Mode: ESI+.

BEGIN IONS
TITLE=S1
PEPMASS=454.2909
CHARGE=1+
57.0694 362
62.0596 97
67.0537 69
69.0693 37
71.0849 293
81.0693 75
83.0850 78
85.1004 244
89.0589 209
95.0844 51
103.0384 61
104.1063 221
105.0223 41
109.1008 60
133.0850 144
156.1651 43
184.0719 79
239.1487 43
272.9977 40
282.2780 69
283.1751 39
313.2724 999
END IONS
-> The ion is C21H45NO7P+. Class: Glycerophospholipids. Eluted at 13.1 min.
Peak assignments: 313.2724 C19H37O3+ loss of C2H8NO4P; 282.2780 C18H36NO+ loss of C3H9O6P; 184.0719 C5H15NO4P+; 133.0850 C6H13O3+; 109.1008 C8H13+; 104.1063 C5H14NO+; 103.0384 C4H7O3+; 95.0844 C7H11+; 89.0589 C4H9O2+; 85.1004 C6H13+; 83.0850 C6H11+; 81.0693 C6H9+; 71.0849 C5H11+; 67.0537 C5H7+; 62.0596 C2H8NO+; 57.0694 C4H9+

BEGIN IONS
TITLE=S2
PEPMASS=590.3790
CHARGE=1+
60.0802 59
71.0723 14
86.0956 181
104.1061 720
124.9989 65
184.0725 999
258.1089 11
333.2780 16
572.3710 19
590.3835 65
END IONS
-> The ion is C30H57NO8P+. Class: Glycerophospholipids. Eluted at 13.5 min.
Peak assignments: 590.3835 C30H57NO8P+ precursor; 184.0725 C5H15NO4P+; 124.9989 C2H6O4P+; 104.1061 C5H14NO+; 86.0956 C5H12N+; 60.0802 C3H10N+

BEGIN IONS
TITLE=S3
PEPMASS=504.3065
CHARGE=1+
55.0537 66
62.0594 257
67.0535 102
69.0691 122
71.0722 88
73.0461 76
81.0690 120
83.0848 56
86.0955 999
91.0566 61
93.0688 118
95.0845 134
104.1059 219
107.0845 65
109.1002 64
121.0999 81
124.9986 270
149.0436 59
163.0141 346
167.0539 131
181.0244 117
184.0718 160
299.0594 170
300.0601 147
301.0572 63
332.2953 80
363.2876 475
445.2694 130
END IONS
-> The ion is C25H47NO7P+. Class: Glycerophospholipids. Possibly formed in the source. Eluted at 13.2 min.
Peak assignments: 445.2694 C23H42O6P+ loss of C2H5NO; 363.2876 C23H39O3+ loss of C2H8NO4P; 184.0718 C5H15NO4P+; 181.0244 C5H10O5P+; 163.0141 C5H8O4P+; 124.9986 C2H6O4P+; 121.0999 C9H13+; 109.1002 C8H13+; 107.0845 C8H11+; 104.1059 C5H14NO+; 95.0845 C7H11+; 93.0688 C7H9+; 86.0955 C5H12N+; 83.0848 C6H11+; 81.0690 C6H9+; 69.0691 C5H9+; 67.0535 C5H7+; 62.0594 C2H8NO+; 55.0537 C4H7+

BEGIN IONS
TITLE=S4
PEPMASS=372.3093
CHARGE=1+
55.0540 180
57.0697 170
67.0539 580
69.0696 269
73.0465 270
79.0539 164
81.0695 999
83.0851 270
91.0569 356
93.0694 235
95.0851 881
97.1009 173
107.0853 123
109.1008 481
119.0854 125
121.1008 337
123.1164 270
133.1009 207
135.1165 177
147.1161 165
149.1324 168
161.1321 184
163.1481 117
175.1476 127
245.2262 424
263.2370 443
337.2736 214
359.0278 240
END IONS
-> Tentative: MG 18:2 (C21H38O4, [M+NH4]+). (monoacylglycerol). Eluted at 13.4 min.
Peak assignments: 175.1476 C13H19+ loss of C8H23NO4; 161.1321 C12H17+; 147.1161 C11H15+; 135.1165 C10H15+; 133.1009 C10H13+; 123.1164 C9H15+; 121.1008 C9H13+; 119.0854 C9H11+; 109.1008 C8H13+; 107.0853 C8H11+; 97.1009 C7H13+; 95.0851 C7H11+; 93.0694 C7H9+; 83.0851 C6H11+; 81.0695 C6H9+; 79.0539 C6H7+

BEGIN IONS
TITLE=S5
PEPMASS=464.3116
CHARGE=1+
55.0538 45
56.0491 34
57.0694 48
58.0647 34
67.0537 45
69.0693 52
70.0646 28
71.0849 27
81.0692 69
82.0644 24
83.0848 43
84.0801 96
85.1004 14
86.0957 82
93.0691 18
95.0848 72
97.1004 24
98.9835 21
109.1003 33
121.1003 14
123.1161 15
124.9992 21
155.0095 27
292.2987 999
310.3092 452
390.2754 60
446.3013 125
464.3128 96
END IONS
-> Ion C23H47NO6P+, likely [M+H]+ of C23H46NO6P; structure open. Class: Glycerophospholipids. Eluted at 13.5 min.
Peak assignments: 464.3128 C23H47NO6P+ precursor; 292.2987 C20H38N+ loss of C3H9O6P; 95.0848 C7H11+; 86.0957 C5H12N+; 84.0801 C5H10N+; 83.0848 C6H11+; 81.0692 C6H9+; 69.0693 C5H9+; 67.0537 C5H7+; 57.0694 C4H9+; 55.0538 C4H7+
Candidates for C23H46NO6P [M+H]+, with the chance of each: CCCCCC=CCC=CCCCCCCCCNCCOP(=O)(O)OCC(O)CO (in silico), p=13%; other, p=87%

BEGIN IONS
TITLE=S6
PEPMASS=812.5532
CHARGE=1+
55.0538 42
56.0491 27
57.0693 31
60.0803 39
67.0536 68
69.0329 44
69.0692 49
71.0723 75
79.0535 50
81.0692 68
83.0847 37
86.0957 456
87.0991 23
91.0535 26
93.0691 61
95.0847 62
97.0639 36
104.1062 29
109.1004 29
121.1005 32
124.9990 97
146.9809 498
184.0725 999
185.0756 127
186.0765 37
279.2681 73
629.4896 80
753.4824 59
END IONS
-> The ion is C46H80NNaO7P+. Class: Glycerophospholipids. Eluted at 13.4 min.
Peak assignments: 629.4896 C43H65O3+ loss of C3H15NNaO4P; 146.9809 C2H5NaO4P+; 95.0847 C7H11+; 93.0691 C7H9+; 86.0957 C5H12N+; 81.0692 C6H9+; 79.0535 C6H7+; 69.0692 C5H9+; 69.0329 C4H5O+; 67.0536 C5H7+; 55.0538 C4H7+

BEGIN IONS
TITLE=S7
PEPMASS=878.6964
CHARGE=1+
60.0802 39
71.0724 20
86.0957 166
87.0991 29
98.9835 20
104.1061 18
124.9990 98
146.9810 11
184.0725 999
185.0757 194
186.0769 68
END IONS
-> Level 3: PC O-44:5 | C52H96NO7P | [M+H]+. Eluted at 13.5 min.
Peak assignments: 184.0725 C5H15NO4P+; 124.9990 C2H6O4P+; 86.0957 C5H12N+

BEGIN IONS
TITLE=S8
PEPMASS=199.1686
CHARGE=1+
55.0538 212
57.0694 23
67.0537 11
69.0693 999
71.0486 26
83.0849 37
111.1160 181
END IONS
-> The ion is C12H23O2+. Eluted at 13.1 min.
Peak assignments: 111.1160 C8H15+ loss of C4H8O2; 69.0693 C5H9+ loss of C7H14O2; 55.0538 C4H7+ loss of C8H16O2

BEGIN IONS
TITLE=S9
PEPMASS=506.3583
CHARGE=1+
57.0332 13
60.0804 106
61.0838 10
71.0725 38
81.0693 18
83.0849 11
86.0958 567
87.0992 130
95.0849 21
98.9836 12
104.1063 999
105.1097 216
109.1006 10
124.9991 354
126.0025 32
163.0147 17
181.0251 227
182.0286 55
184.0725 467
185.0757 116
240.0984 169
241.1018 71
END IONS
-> Lipid LPC O-18:2 (C26H52NO6P, [M+H]+); chains and positions are not fixed. Eluted at 13.5 min.
Peak assignments: 240.0984 C8H19NO5P+; 184.0725 C5H15NO4P+; 181.0251 C5H10O5P+; 124.9991 C2H6O4P+; 104.1063 C5H14NO+; 86.0958 C5H12N+; 60.0804 C3H10N+

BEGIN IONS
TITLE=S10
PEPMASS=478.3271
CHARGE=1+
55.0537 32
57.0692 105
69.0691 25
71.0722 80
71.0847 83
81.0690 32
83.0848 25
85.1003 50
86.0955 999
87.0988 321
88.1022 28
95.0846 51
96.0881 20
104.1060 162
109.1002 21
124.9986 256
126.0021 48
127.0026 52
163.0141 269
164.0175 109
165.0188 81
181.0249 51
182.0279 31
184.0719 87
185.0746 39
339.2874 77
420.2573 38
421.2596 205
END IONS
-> The ion is C24H49NO6P+. Class: Glycerophospholipids. Eluted at 13.2 min.
Peak assignments: 339.2874 C21H39O3+ loss of C3H10NO3P; 184.0719 C5H15NO4P+; 181.0249 C5H10O5P+; 163.0141 C5H8O4P+; 124.9986 C2H6O4P+; 104.1060 C5H14NO+; 95.0846 C7H11+; 86.0955 C5H12N+; 85.1003 C6H13+; 71.0847 C5H11+; 57.0692 C4H9+

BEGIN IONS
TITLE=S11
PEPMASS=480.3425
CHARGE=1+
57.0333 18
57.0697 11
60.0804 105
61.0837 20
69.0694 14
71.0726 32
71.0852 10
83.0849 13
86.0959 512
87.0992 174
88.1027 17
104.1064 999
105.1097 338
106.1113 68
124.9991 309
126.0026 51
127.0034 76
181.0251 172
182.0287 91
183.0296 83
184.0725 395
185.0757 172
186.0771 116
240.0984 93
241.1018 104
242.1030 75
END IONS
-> The ion is C24H51NO6P+. Class: Glycerophospholipids. Eluted at 13.4 min.
Peak assignments: 240.0984 C8H19NO5P+; 184.0725 C5H15NO4P+; 181.0251 C5H10O5P+; 124.9991 C2H6O4P+; 104.1064 C5H14NO+; 86.0959 C5H12N+; 60.0804 C3H10N+

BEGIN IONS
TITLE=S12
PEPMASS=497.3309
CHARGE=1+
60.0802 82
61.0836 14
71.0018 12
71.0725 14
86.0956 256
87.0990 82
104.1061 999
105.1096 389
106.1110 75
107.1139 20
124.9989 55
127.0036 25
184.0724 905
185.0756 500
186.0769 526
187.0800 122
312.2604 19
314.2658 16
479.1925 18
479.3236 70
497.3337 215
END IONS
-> Precursor ion composition C23H50N2O7P+; no structure assigned. Eluted at 13.0 min.
Peak assignments: 497.3337 C23H50N2O7P+ precursor; 186.0769 C11H10N2O+•; 184.0724 C5H15NO4P+; 124.9989 C2H6O4P+; 104.1061 C5H14NO+; 86.0956 C5H12N+; 60.0802 C3H10N+

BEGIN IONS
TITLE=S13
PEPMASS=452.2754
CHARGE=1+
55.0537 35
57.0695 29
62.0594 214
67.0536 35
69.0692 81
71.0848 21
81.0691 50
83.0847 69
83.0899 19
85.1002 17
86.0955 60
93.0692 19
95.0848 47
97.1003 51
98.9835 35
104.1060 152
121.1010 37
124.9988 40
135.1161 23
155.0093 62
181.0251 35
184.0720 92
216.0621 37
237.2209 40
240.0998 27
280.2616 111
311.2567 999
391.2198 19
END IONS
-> The ion is C21H43NO7P+. Class: Glycerophospholipids. Eluted at 13.0 min.
Peak assignments: 311.2567 C19H35O3+ loss of C2H8NO4P; 280.2616 C18H34NO+ loss of C3H9O6P; 184.0720 C5H15NO4P+; 155.0093 C3H8O5P+; 124.9988 C2H6O4P+; 104.1060 C5H14NO+; 97.1003 C7H13+; 95.0848 C7H11+; 86.0955 C5H12N+; 83.0847 C6H11+; 81.0691 C6H9+; 69.0692 C5H9+; 62.0594 C2H8NO+

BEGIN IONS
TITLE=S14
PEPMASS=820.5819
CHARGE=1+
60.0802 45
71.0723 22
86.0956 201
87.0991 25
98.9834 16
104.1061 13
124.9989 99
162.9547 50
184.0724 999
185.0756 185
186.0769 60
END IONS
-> The ion is C47H83NO8P+. Class: Glycerophospholipids. Eluted at 13.6 min.
Peak assignments: 184.0724 C5H15NO4P+; 124.9989 C2H6O4P+; 86.0956 C5H12N+; 60.0802 C3H10N+

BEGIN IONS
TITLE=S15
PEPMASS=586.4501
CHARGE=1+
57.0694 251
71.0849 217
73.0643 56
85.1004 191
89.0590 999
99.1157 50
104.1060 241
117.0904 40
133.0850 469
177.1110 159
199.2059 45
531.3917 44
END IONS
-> The ion is C29H64NO10+. Class: Organooxygen compounds. Eluted at 13.2 min.
Peak assignments: 177.1110 C8H17O4+; 133.0850 C6H13O3+; 117.0904 C6H13O2+; 99.1157 C7H15+; 89.0590 C4H9O2+; 85.1004 C6H13+; 73.0643 C4H9O+; 71.0849 C5H11+; 57.0694 C4H9+

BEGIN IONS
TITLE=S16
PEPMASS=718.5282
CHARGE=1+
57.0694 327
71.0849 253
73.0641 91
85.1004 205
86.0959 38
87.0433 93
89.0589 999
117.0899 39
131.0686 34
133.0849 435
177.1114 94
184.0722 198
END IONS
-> Ion C35H76NO13+, likely [M+NH4]+ of C35H72O13; structure open. Class: Organooxygen compounds. Eluted at 13.2 min.
Peak assignments: 184.0722 C9H12O4+•; 177.1114 C8H17O4+; 133.0849 C6H13O3+; 89.0589 C4H9O2+; 87.0433 C4H7O2+; 85.1004 C6H13+; 73.0641 C4H9O+; 71.0849 C5H11+; 57.0694 C4H9+
Candidates for C35H72O13 [M+NH4]+, with the chance of each: CCCCCCCCCCCOCCOCCOCCOCCOCCOCCOCCOCCOCCOCCOCCOCCO, p=48%; other, p=52%

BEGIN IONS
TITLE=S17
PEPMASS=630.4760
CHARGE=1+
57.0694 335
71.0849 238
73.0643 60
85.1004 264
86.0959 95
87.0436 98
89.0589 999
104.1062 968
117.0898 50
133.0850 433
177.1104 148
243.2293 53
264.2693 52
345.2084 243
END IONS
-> The ion is C31H68NO11+. Class: Organooxygen compounds. Eluted at 13.2 min.
Peak assignments: 243.2293 C15H31O2+; 177.1104 C8H17O4+; 133.0850 C6H13O3+; 117.0898 C6H13O2+; 89.0589 C4H9O2+; 87.0436 C4H7O2+; 85.1004 C6H13+; 73.0643 C4H9O+; 71.0849 C5H11+; 57.0694 C4H9+

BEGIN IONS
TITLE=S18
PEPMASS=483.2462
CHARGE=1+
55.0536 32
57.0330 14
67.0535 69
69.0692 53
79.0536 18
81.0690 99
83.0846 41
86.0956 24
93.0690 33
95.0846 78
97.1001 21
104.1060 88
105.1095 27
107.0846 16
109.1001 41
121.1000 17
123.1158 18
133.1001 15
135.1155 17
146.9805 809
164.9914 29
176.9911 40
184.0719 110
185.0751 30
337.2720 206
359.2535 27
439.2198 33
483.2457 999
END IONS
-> The ion is C23H41NaO7P+. Another ion of the same compound would help confirm this. Eluted at 13.1 min.
Peak assignments: 483.2457 C23H41NaO7P+ precursor; 337.2720 C21H37O3+ loss of C2H4NaO4P; 184.0719 C9H12O4+•; 176.9911 C3H7NaO5P+; 146.9805 C2H5NaO4P+; 109.1001 C8H13+; 95.0846 C7H11+; 93.0690 C7H9+; 83.0846 C6H11+; 81.0690 C6H9+; 69.0692 C5H9+; 67.0535 C5H7+

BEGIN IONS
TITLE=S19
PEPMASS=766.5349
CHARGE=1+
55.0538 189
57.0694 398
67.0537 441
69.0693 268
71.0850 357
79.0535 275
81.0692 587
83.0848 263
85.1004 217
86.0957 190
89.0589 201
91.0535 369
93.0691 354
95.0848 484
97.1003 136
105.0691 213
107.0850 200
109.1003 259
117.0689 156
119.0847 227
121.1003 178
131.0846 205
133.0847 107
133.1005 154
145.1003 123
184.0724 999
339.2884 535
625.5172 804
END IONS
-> The ion is C43H77NO8P+. Class: Glycerophospholipids. Eluted at 13.1 min.
Peak assignments: 339.2884 C24H37N+•; 184.0724 C5H15NO4P+; 145.1003 C11H13+; 133.1005 C10H13+; 131.0846 C10H11+; 121.1003 C9H13+; 119.0847 C9H11+; 117.0689 C9H9+; 109.1003 C8H13+; 107.0850 C8H11+; 105.0691 C8H9+; 97.1003 C7H13+; 95.0848 C7H11+; 93.0691 C7H9+; 91.0535 C7H7+; 86.0957 C5H12N+; 85.1004 C6H13+; 83.0848 C6H11+; 81.0692 C6H9+; 79.0535 C6H7+; 71.0850 C5H11+; 69.0693 C5H9+; 67.0537 C5H7+; 57.0694 C4H9+; 55.0538 C4H7+

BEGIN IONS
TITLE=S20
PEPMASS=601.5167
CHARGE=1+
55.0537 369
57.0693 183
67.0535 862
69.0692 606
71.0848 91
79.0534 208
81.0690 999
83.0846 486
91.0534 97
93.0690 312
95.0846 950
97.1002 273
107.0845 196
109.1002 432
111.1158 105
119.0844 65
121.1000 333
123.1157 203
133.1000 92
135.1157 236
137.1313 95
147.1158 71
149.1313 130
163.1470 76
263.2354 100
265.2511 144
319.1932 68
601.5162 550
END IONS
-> The ion is C39H69O4+. Class: Glycerolipids. Eluted at 13.4 min.
Peak assignments: 601.5162 C39H69O4+ precursor; 265.2511 C18H33O+; 263.2354 C18H31O+; 163.1470 C12H19+; 149.1313 C11H17+; 147.1158 C11H15+; 137.1313 C10H17+; 135.1157 C10H15+; 133.1000 C10H13+; 123.1157 C9H15+; 121.1000 C9H13+; 119.0844 C9H11+; 111.1158 C8H15+; 109.1002 C8H13+; 107.0845 C8H11+; 97.1002 C7H13+; 95.0846 C7H11+; 93.0690 C7H9+; 91.0534 C7H7+; 83.0846 C6H11+; 81.0690 C6H9+; 79.0534 C6H7+; 71.0848 C5H11+; 69.0692 C5H9+; 67.0535 C5H7+; 57.0693 C4H9+; 55.0537 C4H7+

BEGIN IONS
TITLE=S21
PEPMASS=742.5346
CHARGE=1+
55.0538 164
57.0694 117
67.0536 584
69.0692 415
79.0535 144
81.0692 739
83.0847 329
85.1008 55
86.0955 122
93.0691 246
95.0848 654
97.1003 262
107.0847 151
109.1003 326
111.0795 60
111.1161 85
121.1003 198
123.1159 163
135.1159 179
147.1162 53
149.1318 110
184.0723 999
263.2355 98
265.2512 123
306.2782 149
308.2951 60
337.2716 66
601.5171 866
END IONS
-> The ion is C41H77NO8P+. Class: Glycerophospholipids. Eluted at 13.4 min.
Peak assignments: 337.2716 C21H37O3+; 265.2512 C18H33O+; 263.2355 C18H31O+; 184.0723 C5H15NO4P+; 149.1318 C11H17+; 147.1162 C11H15+; 135.1159 C10H15+; 123.1159 C9H15+; 121.1003 C9H13+; 111.1161 C8H15+; 111.0795 C7H11O+; 109.1003 C8H13+; 107.0847 C8H11+; 97.1003 C7H13+; 95.0848 C7H11+; 93.0691 C7H9+; 86.0955 C5H12N+; 85.1008 C6H13+; 83.0847 C6H11+; 81.0692 C6H9+; 79.0535 C6H7+; 69.0692 C5H9+; 67.0536 C5H7+; 57.0694 C4H9+; 55.0538 C4H7+

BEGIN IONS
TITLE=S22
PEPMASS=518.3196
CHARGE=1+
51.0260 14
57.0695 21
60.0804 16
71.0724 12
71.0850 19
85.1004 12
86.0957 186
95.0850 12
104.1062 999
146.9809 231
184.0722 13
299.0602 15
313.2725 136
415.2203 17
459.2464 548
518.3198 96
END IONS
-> Lipid LPC 16:0 (C24H50NO7P, [M+Na]+), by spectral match. The spectrum gives chain length, not branching or attachment site. Class: lysophosphatidylcholine. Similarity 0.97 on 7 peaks. Eluted at 13.2 min.
Peak assignments: 518.3198 C24H50NNaO7P+ precursor; 146.9809 C2H5NaO4P+; 104.1062 C5H14NO+; 95.0850 C7H11+; 86.0957 C5H12N+; 85.1004 C6H13+

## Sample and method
Species: Homo sapiens
Acquired on: Orbitrap Fusion Lumos
This injection: group: suite 2 material B; extract: cold ethanol protein precipitation; material: plasma (NIST RM 8231 suite); method: C18 HSS T3, positive mode
Dataset: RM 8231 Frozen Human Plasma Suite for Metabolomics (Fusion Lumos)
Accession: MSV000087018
